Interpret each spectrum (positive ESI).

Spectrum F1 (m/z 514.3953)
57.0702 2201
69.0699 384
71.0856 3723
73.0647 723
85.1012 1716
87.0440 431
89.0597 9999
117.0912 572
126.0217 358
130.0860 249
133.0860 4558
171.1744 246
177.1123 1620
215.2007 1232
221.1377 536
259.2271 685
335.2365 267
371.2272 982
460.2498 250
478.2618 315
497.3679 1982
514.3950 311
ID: C25H56NO9+; most likely C25H52O9 as [M+NH4]+. No structure assigned. Estimated probability 0.94. RT = 2.9 min.
Assigned peaks: 57.0702 = C4H9+ | 71.0856 = C5H11+ | 73.0647 = C4H9O+ | 85.1012 = C6H13+ | 87.0440 = C4H7O2+ | 89.0597 = C4H9O2+ | 117.0912 = C6H13O2+ | 133.0860 = C6H13O3+ | 177.1123 = C8H17O4+ | 215.2007 = C13H27O2+ | 221.1377 = C10H21O5+ | 259.2271 = C15H31O3+ | 371.2272 = C16H35O9+ | 497.3679 = C25H53O9+ loss of NH3 | 514.3950 = C25H56NO9+ precursor
Structure candidates for C25H52O9 [M+NH4]+, most likely first: CCCCCCCCCOCCOCCOCCOCCOCCOCCOCCOCCO, p=46% | CC(C)CCCCCCOCCOCCOCCOCCOCCOCCOCCOCCO (in silico), p=3% | none of these, p=51%

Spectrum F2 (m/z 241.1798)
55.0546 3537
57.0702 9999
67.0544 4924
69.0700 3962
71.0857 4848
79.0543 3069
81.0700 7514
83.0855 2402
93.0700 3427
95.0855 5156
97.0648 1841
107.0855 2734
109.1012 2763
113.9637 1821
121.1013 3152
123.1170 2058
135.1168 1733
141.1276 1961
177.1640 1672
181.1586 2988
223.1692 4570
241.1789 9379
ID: The ion is C14H25O3+. Estimated probability 1.00. RT = 2.8 min.
Assigned peaks: 55.0546 = C4H7+ | 57.0702 = C4H9+ | 67.0544 = C5H7+ | 69.0700 = C5H9+ | 71.0857 = C5H11+ | 79.0543 = C6H7+ | 81.0700 = C6H9+ | 83.0855 = C6H11+ | 93.0700 = C7H9+ | 95.0855 = C7H11+ | 97.0648 = C6H9O+ | 107.0855 = C8H11+ | 109.1012 = C8H13+ | 121.1013 = C9H13+ | 123.1170 = C9H15+ | 135.1168 = C10H15+ | 141.1276 = C9H17O+ | 177.1640 = C13H21+ loss of CH2O2 + H2O | 181.1586 = C12H21O+ loss of C2H4O2 | 223.1692 = C14H23O2+ loss of H2O | 241.1789 = C14H25O3+ precursor
Structure candidates for C14H26O4 [M+H-H2O]+, most likely first: Tetradecanedioic acid, O=C(O)CCCCCCCCCCCCC(=O)O, p=18% | none of these, p=82%

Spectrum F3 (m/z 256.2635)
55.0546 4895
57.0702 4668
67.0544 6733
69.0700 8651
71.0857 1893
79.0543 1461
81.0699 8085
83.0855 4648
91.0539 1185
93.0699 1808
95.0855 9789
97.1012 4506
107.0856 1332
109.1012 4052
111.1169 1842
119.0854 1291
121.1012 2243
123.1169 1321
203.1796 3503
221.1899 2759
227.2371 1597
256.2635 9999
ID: C16H34NO+; most likely C16H33NO as [M+H]+. No structure assigned. Estimated probability 0.76. RT = 2.9 min.
Assigned peaks: 55.0546 = C4H7+ | 57.0702 = C4H9+ | 67.0544 = C5H7+ | 69.0700 = C5H9+ | 71.0857 = C5H11+ | 79.0543 = C6H7+ | 81.0699 = C6H9+ | 83.0855 = C6H11+ | 93.0699 = C7H9+ | 95.0855 = C7H11+ | 97.1012 = C7H13+ | 107.0856 = C8H11+ | 109.1012 = C8H13+ | 111.1169 = C8H15+ | 121.1012 = C9H13+ | 123.1169 = C9H15+ | 227.2371 = C15H31O+ loss of CH3N | 256.2635 = C16H34NO+ precursor
Structure candidates, most likely first: Palmitamide, CCCCCCCCCCCCCCCC(N)=O as [M+H]+, p=30% | hexadec-9-en-2-one, CCCCCCC=CCCCCCCC(C)=O as [M+NH4]+, p=3% | none of these, p=67%

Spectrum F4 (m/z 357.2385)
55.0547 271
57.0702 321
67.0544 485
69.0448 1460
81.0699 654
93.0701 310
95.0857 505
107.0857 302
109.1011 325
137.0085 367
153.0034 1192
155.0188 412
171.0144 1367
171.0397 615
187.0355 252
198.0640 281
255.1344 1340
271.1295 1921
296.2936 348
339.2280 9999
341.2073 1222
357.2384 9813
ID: Best formula C18H32N2O5 as [M+H]+; not identified further. RT = 2.9 min.
Assigned peaks: 67.0544 = C5H7+ | 69.0448 = C3H5N2+ | 81.0699 = C6H9+ | 95.0857 = C7H11+ | 171.0397 = C6H7N2O4+ | 255.1344 = C12H19N2O4+ | 271.1295 = C12H19N2O5+ loss of C6H14 | 339.2280 = C18H31N2O4+ loss of H2O | 341.2073 = C17H29N2O5+ loss of CH4 | 357.2384 = C18H33N2O5+ precursor

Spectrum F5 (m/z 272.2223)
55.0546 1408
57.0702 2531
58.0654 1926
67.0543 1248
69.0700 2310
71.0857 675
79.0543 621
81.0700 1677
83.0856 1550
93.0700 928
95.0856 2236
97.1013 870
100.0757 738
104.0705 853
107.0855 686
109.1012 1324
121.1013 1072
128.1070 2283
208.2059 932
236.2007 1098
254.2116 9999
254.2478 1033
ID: C15H30NO3+; most likely C15H29NO3 as [M+H]+. No structure assigned. Estimated probability 0.71. RT = 2.8 min.
Assigned peaks: 55.0546 = C4H7+ | 57.0702 = C4H9+ | 58.0654 = C3H8N+ | 67.0543 = C5H7+ | 69.0700 = C5H9+ | 71.0857 = C5H11+ | 79.0543 = C6H7+ | 81.0700 = C6H9+ | 83.0856 = C6H11+ | 93.0700 = C7H9+ | 95.0856 = C7H11+ | 97.1013 = C7H13+ | 100.0757 = C5H10NO+ | 104.0705 = C4H10NO2+ | 107.0855 = C8H11+ | 109.1012 = C8H13+ | 121.1013 = C9H13+ | 128.1070 = C7H14NO+ | 208.2059 = C14H26N+ loss of CH2O2 + H2O | 236.2007 = C15H26NO+ loss of 2 H2O | 254.2116 = C15H28NO2+ loss of H2O
Structure candidates for C15H29NO3 [M+H]+, most likely first: 15-amino-15-oxopentadecanoic acid, NC(=O)CCCCCCCCCCCCCC(=O)O (in silico), p=11% | N-Dodecanoyl-N-methylglycine, CCCCCCCCCCCC(=O)N(C)CC(=O)O, p=6% | none of these, p=83%

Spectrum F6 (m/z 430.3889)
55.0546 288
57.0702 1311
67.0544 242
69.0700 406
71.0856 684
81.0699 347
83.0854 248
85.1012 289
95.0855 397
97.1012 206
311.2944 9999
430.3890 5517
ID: The ion is C25H52NO4+. Estimated probability 0.93. RT = 3.0 min.
Assigned peaks: 57.0702 = C4H9+ | 69.0700 = C5H9+ | 71.0856 = C5H11+ | 311.2944 = C20H39O2+ | 430.3890 = C25H52NO4+ precursor

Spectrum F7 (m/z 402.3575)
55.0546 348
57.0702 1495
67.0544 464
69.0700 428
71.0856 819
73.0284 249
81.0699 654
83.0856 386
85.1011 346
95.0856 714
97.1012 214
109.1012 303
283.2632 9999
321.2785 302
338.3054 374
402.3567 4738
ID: The ion is C23H48NO4+. Estimated probability 0.99. RT = 3.0 min.
Assigned peaks: 57.0702 = C4H9+ | 67.0544 = C5H7+ | 69.0700 = C5H9+ | 71.0856 = C5H11+ | 81.0699 = C6H9+ | 95.0856 = C7H11+ | 283.2632 = C18H35O2+ | 402.3567 = C23H48NO4+ precursor

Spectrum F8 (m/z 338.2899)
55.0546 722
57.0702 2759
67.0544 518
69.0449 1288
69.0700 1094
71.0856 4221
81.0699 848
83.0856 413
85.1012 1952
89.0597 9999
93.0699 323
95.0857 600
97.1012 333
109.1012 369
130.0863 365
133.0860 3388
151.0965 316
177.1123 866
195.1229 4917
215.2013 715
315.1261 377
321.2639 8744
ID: C17H40NO5+; most likely C17H36O5 as [M+NH4]+. No structure assigned. Class: Organooxygen compounds. Estimated probability 0.96. RT = 3.0 min.
Assigned peaks: 55.0546 = C4H7+ | 57.0702 = C4H9+ | 67.0544 = C5H7+ | 69.0700 = C5H9+ | 71.0856 = C5H11+ | 81.0699 = C6H9+ | 83.0856 = C6H11+ | 85.1012 = C6H13+ | 95.0857 = C7H11+ | 195.1229 = C8H19O5+ | 321.2639 = C17H37O5+ loss of NH3
Structure candidates for C17H36O5 [M+NH4]+, most likely first: 2-[2-[2-(2-nonoxyethoxy)ethoxy]ethoxy]ethanol, CCCCCCCCCOCCOCCOCCOCCO, p=29% | 2-[2-[2-[2-(7-methyloctoxy)ethoxy]ethoxy]ethoxy]ethanol, CC(C)CCCCCCOCCOCCOCCOCCO, p=18% | 2-[2-[2-[2-(6-methyloctoxy)ethoxy]ethoxy]ethoxy]ethanol, CCC(C)CCCCCOCCOCCOCCOCCO, p=9% | none of these, p=44%

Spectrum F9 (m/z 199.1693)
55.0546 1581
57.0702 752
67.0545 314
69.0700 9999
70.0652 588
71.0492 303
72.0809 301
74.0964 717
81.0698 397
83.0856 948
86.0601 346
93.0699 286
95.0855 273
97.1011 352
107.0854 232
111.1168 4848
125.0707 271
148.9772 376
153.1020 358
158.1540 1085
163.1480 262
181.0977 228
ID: The ion is C12H23O2+. Estimated probability 1.00. RT = 2.9 min.
Assigned peaks: 55.0546 = C4H7+ | 57.0702 = C4H9+ | 69.0700 = C5H9+ | 83.0856 = C6H11+ | 111.1168 = C8H15+ loss of C4H8O2

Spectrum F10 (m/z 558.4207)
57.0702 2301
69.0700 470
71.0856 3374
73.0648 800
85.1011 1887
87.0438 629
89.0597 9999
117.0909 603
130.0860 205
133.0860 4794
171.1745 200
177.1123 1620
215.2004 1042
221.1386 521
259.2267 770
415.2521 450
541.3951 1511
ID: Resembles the [M+NH4]+ spectrum of Polidocanol (CCCCCCCCCCCCOCCOCCOCCOCCOCCOCCOCCOCCOCCO, m/z 600.4681); the precursor differs by -C3H6. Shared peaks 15, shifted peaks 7. That gives C27H56O10 ([M+NH4]+). Suggests C3H6 fewer (shorter chain). RT = 2.9 min.
Assigned peaks: 57.0702 = C4H9+ | 69.0700 = C5H9+ | 71.0856 = C5H11+ | 73.0648 = C4H9O+ | 85.1011 = C6H13+ | 87.0438 = C4H7O2+ | 89.0597 = C4H9O2+ | 117.0909 = C6H13O2+ | 133.0860 = C6H13O3+ | 171.1745 = C11H23O+ | 177.1123 = C8H17O4+ | 215.2004 = C13H27O2+ | 221.1386 = C10H21O5+ | 259.2267 = C15H31O3+ | 541.3951 = C27H57O10+ loss of NH3

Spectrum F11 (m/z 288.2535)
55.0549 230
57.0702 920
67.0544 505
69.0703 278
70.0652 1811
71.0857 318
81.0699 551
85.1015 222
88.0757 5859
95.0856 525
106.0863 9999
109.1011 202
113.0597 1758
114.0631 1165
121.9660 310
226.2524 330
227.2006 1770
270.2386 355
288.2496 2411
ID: Level 2: Lauryl diethanolamide | C16H33NO3 | [M+H]+ | CCCCCCCCCCCC(=O)N(CCO)CCO Chain, branch and double-bond positions are not determined. RT = 2.9 min.
Assigned peaks: 57.0702 = C4H9+ | 67.0544 = C5H7+ | 70.0652 = C4H8N+ | 71.0857 = C5H11+ | 81.0699 = C6H9+ | 85.1015 = C6H13+ | 88.0757 = C4H10NO+ | 95.0856 = C7H11+ | 106.0863 = C4H12NO2+ | 109.1011 = C8H13+ | 227.2006 = C14H27O2+ loss of C2H7NO

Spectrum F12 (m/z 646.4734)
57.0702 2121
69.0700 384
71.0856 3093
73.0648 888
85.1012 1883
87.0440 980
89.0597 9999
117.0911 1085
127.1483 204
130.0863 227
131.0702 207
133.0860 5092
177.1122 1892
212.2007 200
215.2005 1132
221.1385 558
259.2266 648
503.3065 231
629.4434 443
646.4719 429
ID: Level 3: related to the [M+NH4]+ ion of Polidocanol, CCCCCCCCCCCCOCCOCCOCCOCCOCCOCCOCCOCCOCCO, with +CH2O2 (+46.0055 Da). 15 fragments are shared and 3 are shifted. That gives C31H64O12 ([M+NH4]+). Treat the relationship as a lead only. RT = 3.0 min.
Assigned peaks: 57.0702 = C4H9+ | 69.0700 = C5H9+ | 71.0856 = C5H11+ | 73.0648 = C4H9O+ | 85.1012 = C6H13+ | 87.0440 = C4H7O2+ | 89.0597 = C4H9O2+ | 117.0911 = C6H13O2+ | 127.1483 = C9H19+ | 131.0702 = C6H11O3+ | 133.0860 = C6H13O3+ | 177.1122 = C8H17O4+ | 215.2005 = C13H27O2+ | 221.1385 = C10H21O5+ | 259.2266 = C15H31O3+ | 646.4719 = C31H68NO12+ precursor

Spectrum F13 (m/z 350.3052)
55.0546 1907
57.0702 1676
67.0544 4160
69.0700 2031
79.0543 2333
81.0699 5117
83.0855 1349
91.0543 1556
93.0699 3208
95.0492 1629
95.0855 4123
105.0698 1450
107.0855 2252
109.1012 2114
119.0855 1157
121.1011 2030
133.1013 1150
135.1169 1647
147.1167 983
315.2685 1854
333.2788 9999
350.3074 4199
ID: The ion is C22H40NO2+. Estimated probability 1.00. RT = 2.9 min.
Assigned peaks: 55.0546 = C4H7+ | 57.0702 = C4H9+ | 67.0544 = C5H7+ | 69.0700 = C5H9+ | 79.0543 = C6H7+ | 81.0699 = C6H9+ | 83.0855 = C6H11+ | 91.0543 = C7H7+ | 93.0699 = C7H9+ | 95.0492 = C6H7O+ | 95.0855 = C7H11+ | 105.0698 = C8H9+ | 107.0855 = C8H11+ | 109.1012 = C8H13+ | 119.0855 = C9H11+ | 121.1011 = C9H13+ | 133.1013 = C10H13+ | 135.1169 = C10H15+ | 147.1167 = C11H15+ | 315.2685 = C22H35O+ loss of H2O + NH3 | 333.2788 = C22H37O2+ loss of NH3 | 350.3074 = C22H40NO2+ precursor

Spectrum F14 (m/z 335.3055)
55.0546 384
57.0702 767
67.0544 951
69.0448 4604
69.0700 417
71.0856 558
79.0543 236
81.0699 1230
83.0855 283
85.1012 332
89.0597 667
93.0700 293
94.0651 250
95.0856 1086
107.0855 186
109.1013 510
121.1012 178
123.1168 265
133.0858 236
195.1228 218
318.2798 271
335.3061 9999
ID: The ion is C21H39N2O+. Estimated probability 0.99. RT = 3.0 min.
Assigned peaks: 55.0546 = C4H7+ | 57.0702 = C4H9+ | 67.0544 = C5H7+ | 69.0448 = C3H5N2+ | 69.0700 = C5H9+ | 71.0856 = C5H11+ | 79.0543 = C6H7+ | 81.0699 = C6H9+ | 83.0855 = C6H11+ | 85.1012 = C6H13+ | 93.0700 = C7H9+ | 94.0651 = C6H8N+ | 95.0856 = C7H11+ | 107.0855 = C8H11+ | 109.1013 = C8H13+ | 123.1168 = C9H15+ | 318.2798 = C21H36NO+ loss of NH3 | 335.3061 = C21H39N2O+ precursor

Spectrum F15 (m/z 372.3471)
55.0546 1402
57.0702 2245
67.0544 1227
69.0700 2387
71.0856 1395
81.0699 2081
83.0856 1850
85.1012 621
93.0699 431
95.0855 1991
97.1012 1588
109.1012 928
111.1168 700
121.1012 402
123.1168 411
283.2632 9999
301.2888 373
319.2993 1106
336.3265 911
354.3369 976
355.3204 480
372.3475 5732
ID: The ion is C22H46NO3+. Estimated probability 0.99. RT = 3.0 min.
Assigned peaks: 55.0546 = C4H7+ | 57.0702 = C4H9+ | 67.0544 = C5H7+ | 69.0700 = C5H9+ | 71.0856 = C5H11+ | 81.0699 = C6H9+ | 83.0856 = C6H11+ | 85.1012 = C6H13+ | 93.0699 = C7H9+ | 95.0855 = C7H11+ | 97.1012 = C7H13+ | 109.1012 = C8H13+ | 111.1168 = C8H15+ | 121.1012 = C9H13+ | 123.1168 = C9H15+ | 283.2632 = C18H35O2+ loss of C4H11NO | 319.2993 = C22H39O+ loss of 2 H2O + NH3 | 336.3265 = C22H42NO+ loss of 2 H2O | 354.3369 = C22H44NO2+ loss of H2O | 355.3204 = C22H43O3+ loss of NH3 | 372.3475 = C22H46NO3+ precursor

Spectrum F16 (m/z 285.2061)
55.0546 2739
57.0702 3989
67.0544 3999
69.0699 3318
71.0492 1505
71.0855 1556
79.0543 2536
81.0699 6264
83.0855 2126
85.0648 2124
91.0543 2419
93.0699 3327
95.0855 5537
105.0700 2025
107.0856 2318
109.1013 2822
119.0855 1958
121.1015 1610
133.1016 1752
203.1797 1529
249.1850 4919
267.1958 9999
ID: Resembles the [M+H-H2O]+ spectrum of FA 18:2;O3 (m/z 311.2217); the precursor differs by -C2H2. (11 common, 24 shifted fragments) That gives C16H29O4+. The link is tentative. RT = 2.8 min.
Assigned peaks: 55.0546 = C4H7+ | 57.0702 = C4H9+ | 67.0544 = C5H7+ | 69.0699 = C5H9+ | 71.0492 = C4H7O+ | 71.0855 = C5H11+ | 79.0543 = C6H7+ | 81.0699 = C6H9+ | 83.0855 = C6H11+ | 85.0648 = C5H9O+ | 91.0543 = C7H7+ | 93.0699 = C7H9+ | 95.0855 = C7H11+ | 105.0700 = C8H9+ | 107.0856 = C8H11+ | 109.1013 = C8H13+ | 119.0855 = C9H11+ | 121.1015 = C9H13+ | 133.1016 = C10H13+ | 203.1797 = C15H23+ loss of CH6O4 | 249.1850 = C16H25O2+ loss of 2 H2O | 267.1958 = C16H27O3+ loss of H2O

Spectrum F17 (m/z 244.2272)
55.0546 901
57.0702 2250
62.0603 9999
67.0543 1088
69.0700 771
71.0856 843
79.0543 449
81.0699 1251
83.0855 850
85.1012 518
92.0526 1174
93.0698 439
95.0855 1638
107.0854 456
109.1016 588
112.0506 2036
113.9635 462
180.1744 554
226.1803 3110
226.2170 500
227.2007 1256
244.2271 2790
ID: Lipid: NAE 12:0 (C14H29NO2, [M+H]+). RT = 2.9 min.
Assigned peaks: 55.0546 = C4H7+ | 57.0702 = C4H9+ | 62.0603 = C2H8NO+ | 67.0543 = C5H7+ | 69.0700 = C5H9+ | 71.0856 = C5H11+ | 79.0543 = C6H7+ | 81.0699 = C6H9+ | 83.0855 = C6H11+ | 85.1012 = C6H13+ | 93.0698 = C7H9+ | 95.0855 = C7H11+ | 107.0854 = C8H11+ | 109.1016 = C8H13+ | 180.1744 = C12H22N+ loss of C2H8O2 | 226.2170 = C14H28NO+ loss of H2O | 227.2007 = C14H27O2+ loss of NH3 | 244.2271 = C14H30NO2+ precursor

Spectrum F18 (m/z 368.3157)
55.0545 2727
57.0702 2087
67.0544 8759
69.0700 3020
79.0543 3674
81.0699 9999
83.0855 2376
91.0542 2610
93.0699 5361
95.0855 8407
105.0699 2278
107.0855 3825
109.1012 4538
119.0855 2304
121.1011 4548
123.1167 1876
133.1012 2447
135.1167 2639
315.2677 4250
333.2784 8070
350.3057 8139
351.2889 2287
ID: The ion is C22H42NO3+. Estimated probability 0.99. RT = 2.9 min.
Assigned peaks: 55.0545 = C4H7+ | 57.0702 = C4H9+ | 67.0544 = C5H7+ | 69.0700 = C5H9+ | 79.0543 = C6H7+ | 81.0699 = C6H9+ | 83.0855 = C6H11+ | 91.0542 = C7H7+ | 93.0699 = C7H9+ | 95.0855 = C7H11+ | 105.0699 = C8H9+ | 107.0855 = C8H11+ | 109.1012 = C8H13+ | 119.0855 = C9H11+ | 121.1011 = C9H13+ | 123.1167 = C9H15+ | 133.1012 = C10H13+ | 135.1167 = C10H15+ | 315.2677 = C22H35O+ loss of 2 H2O + NH3 | 333.2784 = C22H37O2+ loss of H2O + NH3 | 350.3057 = C22H40NO2+ loss of H2O | 351.2889 = C22H39O3+ loss of NH3

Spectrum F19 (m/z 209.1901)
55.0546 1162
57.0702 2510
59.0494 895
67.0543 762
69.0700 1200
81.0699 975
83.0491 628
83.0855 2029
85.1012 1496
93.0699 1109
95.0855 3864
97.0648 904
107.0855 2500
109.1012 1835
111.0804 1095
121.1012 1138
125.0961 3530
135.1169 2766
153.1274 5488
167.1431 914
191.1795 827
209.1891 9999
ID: The ion is C14H25O+. Estimated probability 1.00. RT = 2.9 min.
Assigned peaks: 55.0546 = C4H7+ | 57.0702 = C4H9+ | 59.0494 = C3H7O+ | 67.0543 = C5H7+ | 69.0700 = C5H9+ | 81.0699 = C6H9+ | 83.0491 = C5H7O+ | 83.0855 = C6H11+ | 85.1012 = C6H13+ | 93.0699 = C7H9+ | 95.0855 = C7H11+ | 97.0648 = C6H9O+ | 107.0855 = C8H11+ | 109.1012 = C8H13+ | 111.0804 = C7H11O+ loss of C7H14 | 121.1012 = C9H13+ loss of C5H12O | 125.0961 = C8H13O+ loss of C6H12 | 135.1169 = C10H15+ loss of C4H10O | 153.1274 = C10H17O+ loss of C4H8 | 167.1431 = C11H19O+ loss of C3H6 | 191.1795 = C14H23+ loss of H2O | 209.1891 = C14H25O+ precursor
Structure candidates for C14H26O2 [M+H-H2O]+, most likely first: 2,4,7,9-Tetramethyl-5-decyne-4,7-diol, CC(C)CC(C)(O)C#CC(C)(O)CC(C)C, p=30% | none of these, p=70%

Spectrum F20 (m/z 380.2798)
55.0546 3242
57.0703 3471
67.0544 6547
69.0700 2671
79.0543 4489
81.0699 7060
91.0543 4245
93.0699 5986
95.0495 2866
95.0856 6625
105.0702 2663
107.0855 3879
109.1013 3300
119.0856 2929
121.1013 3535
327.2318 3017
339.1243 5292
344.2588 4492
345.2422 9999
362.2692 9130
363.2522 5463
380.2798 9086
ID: The ion is C22H38NO4+. Estimated probability 0.99. RT = 2.8 min.
Assigned peaks: 55.0546 = C4H7+ | 57.0703 = C4H9+ | 67.0544 = C5H7+ | 69.0700 = C5H9+ | 79.0543 = C6H7+ | 81.0699 = C6H9+ | 91.0543 = C7H7+ | 93.0699 = C7H9+ | 95.0495 = C6H7O+ | 95.0856 = C7H11+ | 105.0702 = C8H9+ | 107.0855 = C8H11+ | 109.1013 = C8H13+ | 119.0856 = C9H11+ | 121.1013 = C9H13+ | 327.2318 = C22H31O2+ loss of 2 H2O + NH3 | 344.2588 = C22H34NO2+ loss of 2 H2O | 345.2422 = C22H33O3+ loss of H2O + NH3 | 362.2692 = C22H36NO3+ loss of H2O | 363.2522 = C22H35O4+ loss of NH3 | 380.2798 = C22H38NO4+ precursor

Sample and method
MS platform: Q Exactive
Run type: blank
Method: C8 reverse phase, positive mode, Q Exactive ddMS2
Study: Mice GIMap Small-Intestine Positive
